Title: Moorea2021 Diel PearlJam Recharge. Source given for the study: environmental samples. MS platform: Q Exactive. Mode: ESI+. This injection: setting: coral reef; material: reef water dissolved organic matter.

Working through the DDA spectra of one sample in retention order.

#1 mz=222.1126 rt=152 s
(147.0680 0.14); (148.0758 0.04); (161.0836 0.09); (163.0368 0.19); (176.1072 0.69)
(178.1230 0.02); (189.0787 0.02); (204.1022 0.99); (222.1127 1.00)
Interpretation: Fragments: 204.1022 C12H14NO2+, 176.1072 C11H14NO+. Likely formula C12H15NO3 ([M+H]+, ion C12H16NO3+).

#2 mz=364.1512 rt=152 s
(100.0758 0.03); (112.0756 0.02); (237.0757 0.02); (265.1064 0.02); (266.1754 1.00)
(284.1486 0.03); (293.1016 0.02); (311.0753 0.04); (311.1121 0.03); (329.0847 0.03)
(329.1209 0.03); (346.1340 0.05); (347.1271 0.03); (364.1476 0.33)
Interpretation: Not annotated.

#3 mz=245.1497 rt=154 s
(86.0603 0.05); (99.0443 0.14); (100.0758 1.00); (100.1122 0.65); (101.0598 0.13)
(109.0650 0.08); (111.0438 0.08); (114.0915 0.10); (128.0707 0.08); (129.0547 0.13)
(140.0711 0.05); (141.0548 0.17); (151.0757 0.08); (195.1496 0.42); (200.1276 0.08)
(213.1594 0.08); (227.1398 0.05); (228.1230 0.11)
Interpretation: Likely formula C11H20N2O4 ([M+H]+, ion C11H21N2O4+).
